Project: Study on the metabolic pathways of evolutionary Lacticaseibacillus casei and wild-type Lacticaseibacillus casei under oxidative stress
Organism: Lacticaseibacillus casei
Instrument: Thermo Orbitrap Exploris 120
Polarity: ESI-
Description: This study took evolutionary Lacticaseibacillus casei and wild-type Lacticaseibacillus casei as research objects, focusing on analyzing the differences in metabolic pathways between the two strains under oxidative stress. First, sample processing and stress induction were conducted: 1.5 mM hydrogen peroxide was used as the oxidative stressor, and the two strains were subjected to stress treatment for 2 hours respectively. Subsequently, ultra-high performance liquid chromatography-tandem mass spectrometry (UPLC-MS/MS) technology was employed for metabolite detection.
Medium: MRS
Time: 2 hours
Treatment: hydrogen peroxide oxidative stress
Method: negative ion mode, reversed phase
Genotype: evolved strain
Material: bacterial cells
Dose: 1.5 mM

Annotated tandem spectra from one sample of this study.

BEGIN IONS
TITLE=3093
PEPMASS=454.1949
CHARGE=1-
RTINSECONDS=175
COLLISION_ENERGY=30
88.0404 3
127.0514 7 C5H7N2O2-
167.0464 18 C7H7N2O3-
184.0727 5 C7H10N3O3-
185.0933 16 C8H13N2O3-
242.1158 6
321.1205 5 C14H17N4O5-
410.1682 100 C17H24N5O7- loss of C2H4O
454.1943 19 precursor
END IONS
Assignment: C19H28N5O8-; most likely C19H29N5O8 as [M-H]-. No structure assigned. (p = 1.00).
Ranked candidates for C19H29N5O8 [M-H]-: CC(NC(=O)C1CCCN1C(=O)CNC(=O)C(NC(=O)C1CCC(=O)N1)C(C)O)C(=O)O (in silico) (0.16) | CC(NC(=O)C1CCCN1C(=O)C(NC(=O)CNC(=O)C1CCC(=O)N1)C(C)O)C(=O)O (in silico) (0.04) | not listed (0.80)

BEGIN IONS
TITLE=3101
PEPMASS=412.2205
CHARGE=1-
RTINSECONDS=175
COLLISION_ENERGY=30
87.0564 5 C3H7N2O-
88.0404 11 C3H6NO2-
114.0561 6 C5H8NO2-
153.0671 6 C7H9N2O2-
169.0984 3 C8H13N2O2-
185.0932 49 C8H13N2O3-
186.1250 8 C8H16N3O2-
198.1250 4 C9H16N3O2-
242.1148 4 C10H16N3O4-
243.1464 2
244.1306 5 C10H18N3O4-
323.1726 6 C15H23N4O4- loss of C3H7NO2
368.2300 2
412.2200 100 precursor
END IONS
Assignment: Ion formula C18H30N5O6-; adduct and structure open. Class: Polypeptides. (p = 1.00)

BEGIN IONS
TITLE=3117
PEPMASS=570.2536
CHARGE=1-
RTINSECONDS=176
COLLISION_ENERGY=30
74.0248 9 C2H4NO2-
111.0089 6 C5H3O3-
113.0359 3
128.0356 6 C5H6NO3-
167.0463 7 C7H7N2O3-
184.0723 8 C7H10N3O3-
270.1455 14 C12H20N3O4-
327.1675 14 C14H23N4O5-
363.1680 4
380.1939 8 C17H26N5O5-
416.1934 7
438.1992 23 C19H28N5O7-
455.2272 9
526.2460 3
535.1119 4
535.2161 100 C23H31N6O9- loss of H2O + NH3
536.2183 4
552.2414 16 C23H34N7O9- loss of H2O
553.2355 3
570.2573 10 precursor
END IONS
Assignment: Ion formula C23H36N7O10-; adduct and structure open. This ion alone may not settle the call. (p = 0.91)

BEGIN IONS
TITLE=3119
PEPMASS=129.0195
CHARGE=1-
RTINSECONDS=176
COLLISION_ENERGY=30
44.9982 3
57.0346 8 C3H5O- loss of C2O3
73.0297 4
85.0295 100 C4H5O2- loss of CO2
101.0245 9 C4H5O3- loss of CO
129.0195 41 precursor
END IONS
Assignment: C5H5O4-; most likely C5H6O4 as [M-H]-. No structure assigned. (p = 0.97).
Ranked candidates for C5H6O4 [M-H]-: Citraconic acid, CC(=CC(=O)O)C(=O)O (0.31) | 2-methyl-3,4-dioxobutanoic acid, CC(C(=O)O)C(=O)C=O (0.07) | O=C1CCC(C(=O)O)O1 (0.04) | 2,5-dioxopentanoic acid, O=CCCC(=O)C(=O)O (0.04) | not listed (0.54)

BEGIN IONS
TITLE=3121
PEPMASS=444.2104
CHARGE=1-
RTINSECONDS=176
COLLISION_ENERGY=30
74.0248 15 C2H4NO2-
104.0354 11 C3H6NO3-
110.0248 28 C5H4NO2-
128.0354 82 C5H6NO3-
146.0461 18 C5H8NO4-
169.0985 20 C8H13N2O2-
185.0566 12 C7H9N2O4-
186.1250 20 C8H16N3O2-
187.0727 16 C7H11N2O4-
187.1079 9
200.1041 18 C8H14N3O3-
212.1043 50 C9H14N3O3-
230.1145 14 C9H16N3O4-
244.0943 24 C9H14N3O5-
258.1463 11 C11H20N3O4-
312.1571 8 C14H22N3O5-
315.1675 73 C13H23N4O5-
357.1785 23 C15H25N4O6- loss of C3H5NO2
382.2092 18 C17H28N5O5- loss of CH2O3
400.2182 13
414.1996 100 C17H28N5O7- loss of CH2O
444.2104 70 precursor
END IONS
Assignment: C18H30N5O8-; most likely C18H31N5O8 as [M-H]-. No structure assigned. (p = 0.94)
